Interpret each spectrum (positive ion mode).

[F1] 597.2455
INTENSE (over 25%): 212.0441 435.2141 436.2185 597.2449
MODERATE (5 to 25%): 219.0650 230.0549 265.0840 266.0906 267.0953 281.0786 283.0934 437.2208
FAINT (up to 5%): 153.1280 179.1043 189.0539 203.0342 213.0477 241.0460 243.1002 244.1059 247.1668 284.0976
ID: C34H38NaO8+; most likely C34H38O8 as [M+Na]+. No structure assigned. Eluted at 452 s.
Assigned peaks: 597.2449 C34H38NaO8+ precursor; 435.2141 C25H32NaO5+; 283.0934 C15H16NaO4+; 281.0786 C15H14NaO4+; 266.0906 C15H15NaO3+•; 265.0840 C15H14NaO3+; 219.0650 C12H11O4+; 212.0441 C11H9NaO3+•; 203.0342 C11H7O4+; 189.0539 C11H9O3+; 179.1043 C9H16NaO2+; 153.1280 C10H17O+

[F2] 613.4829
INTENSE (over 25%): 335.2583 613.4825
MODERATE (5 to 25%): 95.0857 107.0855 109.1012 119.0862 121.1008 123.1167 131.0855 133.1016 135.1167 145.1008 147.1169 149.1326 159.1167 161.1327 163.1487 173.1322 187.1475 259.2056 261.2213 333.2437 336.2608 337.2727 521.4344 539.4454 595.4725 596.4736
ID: Composition C39H65O5+; not identified further. Eluted at 610 s.
Assigned peaks: 613.4825 C39H65O5+ precursor; 595.4725 C39H63O4+ loss of H2O; 539.4454 C36H59O3+ loss of C3H6O2; 521.4344 C36H57O2+ loss of C3H8O3; 337.2727 C21H37O3+; 335.2583 C21H35O3+; 261.2213 C18H29O+; 259.2056 C18H27O+; 187.1475 C14H19+; 173.1322 C13H17+; 163.1487 C12H19+; 161.1327 C12H17+; 159.1167 C12H15+; 149.1326 C11H17+; 147.1169 C11H15+; 145.1008 C11H13+; 135.1167 C10H15+; 133.1016 C10H13+; 131.0855 C10H11+; 123.1167 C9H15+; 121.1008 C9H13+; 119.0862 C9H11+; 109.1012 C8H13+; 107.0855 C8H11+; 95.0857 C7H11+

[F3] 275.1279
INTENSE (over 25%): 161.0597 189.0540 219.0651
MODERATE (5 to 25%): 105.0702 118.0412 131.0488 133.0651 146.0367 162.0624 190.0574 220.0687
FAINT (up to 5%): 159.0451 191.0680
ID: Composition C16H19O4+; not identified further. Class: Coumarins and derivatives. Eluted at 408 s.
Assigned peaks: 219.0651 C12H11O4+ loss of C4H8; 189.0540 C11H9O3+ loss of C5H10O; 161.0597 C10H9O2+; 133.0651 C9H9O+; 131.0488 C9H7O+; 105.0702 C8H9+

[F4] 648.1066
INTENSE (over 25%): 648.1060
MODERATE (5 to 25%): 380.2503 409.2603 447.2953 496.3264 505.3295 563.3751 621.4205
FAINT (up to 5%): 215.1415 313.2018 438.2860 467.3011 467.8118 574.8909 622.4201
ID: No annotation. Eluted at 684 s.

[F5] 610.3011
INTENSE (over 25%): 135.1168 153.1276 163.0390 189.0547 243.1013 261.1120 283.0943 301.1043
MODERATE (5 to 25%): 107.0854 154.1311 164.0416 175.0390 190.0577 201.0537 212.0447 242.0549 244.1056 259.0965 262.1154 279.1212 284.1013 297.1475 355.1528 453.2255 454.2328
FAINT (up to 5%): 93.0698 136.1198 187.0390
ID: C34H44NO9+; most likely C34H40O9 as [M+NH4]+. No structure assigned. Another ion of the same compound would help confirm this. Eluted at 419 s.
Assigned peaks: 453.2255 C27H33O6+; 355.1528 C21H23O5+; 297.1475 C19H21O3+; 261.1120 C15H17O4+; 259.0965 C15H15O4+; 243.1013 C15H15O3+; 201.0537 C12H9O3+; 189.0547 C11H9O3+; 187.0390 C11H7O3+; 175.0390 C10H7O3+; 163.0390 C9H7O3+; 153.1276 C10H17O+; 135.1168 C10H15+; 107.0854 C8H11+; 93.0698 C7H9+

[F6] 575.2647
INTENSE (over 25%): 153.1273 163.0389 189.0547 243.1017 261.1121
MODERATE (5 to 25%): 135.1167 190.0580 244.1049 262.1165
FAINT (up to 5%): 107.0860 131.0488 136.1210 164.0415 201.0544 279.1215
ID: Composition C34H39O8+; not identified further. Another ion of the same compound would help confirm this. Eluted at 483 s.
Assigned peaks: 261.1121 C15H17O4+; 243.1017 C15H15O3+; 201.0544 C12H9O3+; 189.0547 C11H9O3+; 163.0389 C9H7O3+; 153.1273 C10H17O+; 135.1167 C10H15+

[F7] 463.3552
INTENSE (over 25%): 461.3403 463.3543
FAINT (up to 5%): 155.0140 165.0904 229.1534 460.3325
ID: No annotation. Eluted at 557 s.

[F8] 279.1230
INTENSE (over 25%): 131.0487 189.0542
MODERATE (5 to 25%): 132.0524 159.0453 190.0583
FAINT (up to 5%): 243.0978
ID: Ion formula probably C15H19O5+. Another ion of the same compound would help confirm this. Eluted at 714 s.
Assigned peaks: 189.0542 C11H9O3+ loss of C4H10O2; 131.0487 C9H7O+

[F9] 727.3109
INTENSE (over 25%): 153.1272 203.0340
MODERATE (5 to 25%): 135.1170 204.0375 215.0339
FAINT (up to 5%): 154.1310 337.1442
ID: Composition C42H47O11+; not identified further. Class: Coumarins and derivatives. Eluted at 476 s.
Assigned peaks: 215.0339 C12H7O4+; 203.0340 C11H7O4+; 153.1272 C10H17O+; 135.1170 C10H15+

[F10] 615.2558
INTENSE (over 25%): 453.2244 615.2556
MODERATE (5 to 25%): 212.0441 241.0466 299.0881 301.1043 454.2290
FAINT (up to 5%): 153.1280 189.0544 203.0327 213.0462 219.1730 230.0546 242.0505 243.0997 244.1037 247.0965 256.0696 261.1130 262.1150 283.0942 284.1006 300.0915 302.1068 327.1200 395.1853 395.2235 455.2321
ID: C34H40NaO9+; most likely C34H40O9 as [M+Na]+. No structure assigned. Eluted at 404 s.
Assigned peaks: 615.2556 C34H40NaO9+ precursor; 453.2244 C25H34NaO6+; 395.1853 C24H27O5+; 327.1200 C17H20NaO5+; 301.1043 C15H18NaO5+; 299.0881 C15H16NaO5+; 283.0942 C15H16NaO4+; 241.0466 C12H10NaO4+; 230.0546 C11H11NaO4+•; 212.0441 C11H9NaO3+•; 189.0544 C11H9O3+

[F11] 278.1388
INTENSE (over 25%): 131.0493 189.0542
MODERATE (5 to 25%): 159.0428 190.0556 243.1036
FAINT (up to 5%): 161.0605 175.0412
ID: C15H20NO4+; most likely C15H16O4 as [M+NH4]+. No structure assigned. Class: Coumarins and derivatives. Eluted at 716 s.
Assigned peaks: 189.0542 C11H9O3+ loss of C4H11NO; 131.0493 C9H7O+
Candidates for C15H16O4 [M+NH4]+, with the chance of each: 0.14 Isomeranzin, COc1ccc2ccc(=O)oc2c1CC(=O)C(C)C; 0.07 Meranzin, COc1ccc2ccc(=O)oc2c1CC1OC1(C)C; 0.79 none of these

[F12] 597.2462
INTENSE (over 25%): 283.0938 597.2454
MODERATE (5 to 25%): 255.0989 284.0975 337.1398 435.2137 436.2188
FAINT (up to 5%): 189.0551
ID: C34H38NaO8+; most likely C34H38O8 as [M+Na]+. No structure assigned. Eluted at 483 s.
Assigned peaks: 597.2454 C34H38NaO8+ precursor; 435.2137 C25H32NaO5+; 337.1398 C19H22NaO4+; 283.0938 C15H16NaO4+; 255.0989 C14H16NaO3+; 189.0551 C11H9O3+

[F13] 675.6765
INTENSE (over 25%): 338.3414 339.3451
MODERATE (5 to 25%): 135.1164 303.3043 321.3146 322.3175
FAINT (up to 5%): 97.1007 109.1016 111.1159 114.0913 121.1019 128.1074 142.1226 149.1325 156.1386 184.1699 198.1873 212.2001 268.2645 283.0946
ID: Composition C44H87N2O2+; not identified further. Class: Fatty Acyls. Eluted at 585 s.
Assigned peaks: 338.3414 C22H44NO+; 321.3146 C22H41O+; 303.3043 C22H39+; 135.1164 C10H15+; 128.1074 C7H14NO+; 114.0913 C6H12NO+; 111.1159 C8H15+

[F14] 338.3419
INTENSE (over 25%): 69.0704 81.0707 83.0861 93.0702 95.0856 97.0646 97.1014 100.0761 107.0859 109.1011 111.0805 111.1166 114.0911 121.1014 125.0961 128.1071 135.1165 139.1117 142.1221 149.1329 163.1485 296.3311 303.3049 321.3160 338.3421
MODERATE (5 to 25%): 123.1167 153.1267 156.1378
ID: Composition C22H44NO+; not identified further. Class: Fatty Acyls. Eluted at 584 s.
Assigned peaks: 338.3421 C22H44NO+ precursor; 321.3160 C22H41O+ loss of NH3; 303.3049 C22H39+ loss of H2O + NH3; 296.3311 C20H42N+ loss of C2H2O; 163.1485 C12H19+; 156.1378 C9H18NO+; 153.1267 C10H17O+; 149.1329 C11H17+; 142.1221 C8H16NO+; 139.1117 C9H15O+; 135.1165 C10H15+; 128.1071 C7H14NO+; 125.0961 C8H13O+; 123.1167 C9H15+; 121.1014 C9H13+; 114.0911 C6H12NO+; 111.1166 C8H15+; 111.0805 C7H11O+; 109.1011 C8H13+; 107.0859 C8H11+; 100.0761 C5H10NO+; 97.1014 C7H13+; 97.0646 C6H9O+; 95.0856 C7H11+; 93.0702 C7H9+; 83.0861 C6H11+; 81.0707 C6H9+; 69.0704 C5H9+

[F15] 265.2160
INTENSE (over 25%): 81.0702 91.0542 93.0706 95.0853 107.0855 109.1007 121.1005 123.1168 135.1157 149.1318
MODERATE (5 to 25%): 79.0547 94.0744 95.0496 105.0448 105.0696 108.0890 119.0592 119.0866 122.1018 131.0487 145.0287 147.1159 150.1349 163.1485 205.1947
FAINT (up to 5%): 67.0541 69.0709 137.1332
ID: Composition C17H29O2+; not identified further. Eluted at 426 s.
Assigned peaks: 205.1947 C15H25+ loss of C2H4O2; 163.1485 C12H19+; 149.1318 C11H17+; 147.1159 C11H15+; 137.1332 C10H17+; 123.1168 C9H15+; 121.1005 C9H13+; 109.1007 C8H13+; 107.0855 C8H11+; 105.0696 C8H9+; 95.0853 C7H11+; 95.0496 C6H7O+; 93.0706 C7H9+; 91.0542 C7H7+; 81.0702 C6H9+; 79.0547 C6H7+; 67.0541 C5H7+

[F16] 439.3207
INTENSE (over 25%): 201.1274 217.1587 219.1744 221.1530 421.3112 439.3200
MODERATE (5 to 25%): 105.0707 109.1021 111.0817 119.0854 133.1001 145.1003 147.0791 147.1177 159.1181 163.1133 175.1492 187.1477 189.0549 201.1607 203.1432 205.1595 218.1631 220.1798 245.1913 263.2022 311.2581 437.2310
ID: Composition C29H43O3+; not identified further. Eluted at 435 s.
Assigned peaks: 439.3200 C29H43O3+ precursor; 421.3112 C29H41O2+ loss of H2O; 311.2581 C19H35O3+; 221.1530 C14H21O2+; 219.1744 C15H23O+; 217.1587 C15H21O+; 205.1595 C14H21O+; 203.1432 C14H19O+; 201.1274 C14H17O+; 189.0549 C11H9O3+; 187.1477 C14H19+; 147.1177 C11H15+; 145.1003 C11H13+; 119.0854 C9H11+; 109.1021 C8H13+; 105.0707 C8H9+

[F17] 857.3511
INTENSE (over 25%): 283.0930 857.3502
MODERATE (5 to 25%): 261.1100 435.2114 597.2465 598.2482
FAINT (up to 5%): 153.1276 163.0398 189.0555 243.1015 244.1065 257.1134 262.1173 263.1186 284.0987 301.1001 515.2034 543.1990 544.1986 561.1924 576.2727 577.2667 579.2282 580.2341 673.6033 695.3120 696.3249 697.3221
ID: Unknown. Eluted at 532 s.

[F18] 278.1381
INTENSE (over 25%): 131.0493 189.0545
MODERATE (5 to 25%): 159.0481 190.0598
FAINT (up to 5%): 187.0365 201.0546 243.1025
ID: C15H20NO4+; most likely C15H16O4 as [M+NH4]+. No structure assigned. Class: Coumarins and derivatives. Eluted at 779 s.
Assigned peaks: 189.0545 C11H9O3+ loss of C4H11NO; 131.0493 C9H7O+
Candidates for C15H16O4 [M+NH4]+, with the chance of each: 0.14 Isomeranzin, COc1ccc2ccc(=O)oc2c1CC(=O)C(C)C; 0.07 Meranzin, COc1ccc2ccc(=O)oc2c1CC1OC1(C)C; 0.79 none of these

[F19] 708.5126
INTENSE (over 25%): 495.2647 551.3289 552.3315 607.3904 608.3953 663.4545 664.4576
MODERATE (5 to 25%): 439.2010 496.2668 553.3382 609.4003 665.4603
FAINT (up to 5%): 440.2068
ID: No annotation. Eluted at 707 s.

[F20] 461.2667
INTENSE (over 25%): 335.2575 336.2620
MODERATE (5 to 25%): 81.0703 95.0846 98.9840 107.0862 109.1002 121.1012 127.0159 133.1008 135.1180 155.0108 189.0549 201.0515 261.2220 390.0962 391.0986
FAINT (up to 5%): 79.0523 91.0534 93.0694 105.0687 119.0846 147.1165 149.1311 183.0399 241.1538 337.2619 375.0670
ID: C23H42O7P+; most likely C23H41O7P as [M+H]+. No structure assigned. Class: Glycerophospholipids. Eluted at 425 s.
Assigned peaks: 335.2575 C21H35O3+; 261.2220 C18H29O+; 201.0515 C5H14O6P+; 189.0549 C11H9O3+; 155.0108 C3H8O5P+; 133.1008 C10H13+; 127.0159 C2H8O4P+; 121.1012 C9H13+; 109.1002 C8H13+; 107.0862 C8H11+; 98.9840 H4O4P+; 95.0846 C7H11+; 81.0703 C6H9+
Candidates for C23H41O7P [M+H]+, with the chance of each: 0.44 CCC=CCC=CCC=CCCCCCCCC(=O)OCC(O)COP(=O)(O)OCC; 0.04 CCC=CCC=CCC=CCCCCCCCC(=O)OC(CO)COP(=O)(O)OCC (in silico); 0.52 none of these

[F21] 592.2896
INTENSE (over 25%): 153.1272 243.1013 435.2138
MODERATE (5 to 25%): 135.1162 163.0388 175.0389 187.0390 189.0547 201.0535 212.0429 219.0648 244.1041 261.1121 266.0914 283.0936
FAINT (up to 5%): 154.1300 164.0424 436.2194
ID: C34H42NO8+; most likely C34H38O8 as [M+NH4]+. No structure assigned. Another ion of the same compound would help confirm this. Eluted at 452 s.
Assigned peaks: 261.1121 C15H17O4+; 243.1013 C15H15O3+; 219.0648 C12H11O4+; 201.0535 C12H9O3+; 189.0547 C11H9O3+; 187.0390 C11H7O3+; 175.0389 C10H7O3+; 163.0388 C9H7O3+; 153.1272 C10H17O+; 135.1162 C10H15+

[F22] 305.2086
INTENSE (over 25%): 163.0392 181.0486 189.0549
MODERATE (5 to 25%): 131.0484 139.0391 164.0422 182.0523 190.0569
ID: No confident match or formula. Eluted at 427 s.

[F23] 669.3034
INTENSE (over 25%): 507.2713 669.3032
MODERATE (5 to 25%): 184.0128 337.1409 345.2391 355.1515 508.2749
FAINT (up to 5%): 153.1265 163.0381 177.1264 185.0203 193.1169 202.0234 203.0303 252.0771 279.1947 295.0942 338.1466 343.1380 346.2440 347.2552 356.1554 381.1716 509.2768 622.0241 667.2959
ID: C38H46NaO9+; most likely C38H46O9 as [M+Na]+. No structure assigned. Eluted at 448 s.
Assigned peaks: 507.2713 C29H40NaO6+; 355.1515 C19H24NaO5+; 345.2391 C20H34NaO3+; 343.1380 C16H23O8+; 337.1409 C19H22NaO4+; 295.0942 C16H16NaO4+; 279.1947 C17H27O3+; 185.0203 C9H6NaO3+; 184.0128 C9H5NaO3+•; 177.1264 C12H17O+; 153.1265 C10H17O+
Candidates for C38H46O9 [M+Na]+, with the chance of each: 0.16 CC(=CCOc1ccc2ccc(=O)oc2c1)CCC(OC(CCC(C)=CCOc1ccc2ccc(=O)oc2c1)C(C)(C)O)C(C)(C)O (in silico); 0.84 none of these

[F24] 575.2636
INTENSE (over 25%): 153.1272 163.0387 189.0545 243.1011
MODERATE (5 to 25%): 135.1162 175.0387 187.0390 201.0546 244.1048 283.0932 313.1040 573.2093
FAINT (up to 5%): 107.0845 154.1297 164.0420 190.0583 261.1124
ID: C34H39O8+; most likely C34H38O8 as [M+H]+. No structure assigned. Another ion of the same compound would help confirm this. Eluted at 452 s.
Assigned peaks: 261.1124 C15H17O4+; 243.1011 C15H15O3+; 201.0546 C12H9O3+; 189.0545 C11H9O3+; 187.0390 C11H7O3+; 175.0387 C10H7O3+; 163.0387 C9H7O3+; 153.1272 C10H17O+; 135.1162 C10H15+

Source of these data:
Source given for the study: food metagenome
Instrument: maXis
This injection: food category: food_source_plant; material: Orange_peel; method: C18 reverse phase UHPLC, ESI positive, Bruker maXis impact HD; extract: ethanol-water (19:1); setting: solid material, frozen
Study: GFOP - Food - Beverage - Data set 1
Accession: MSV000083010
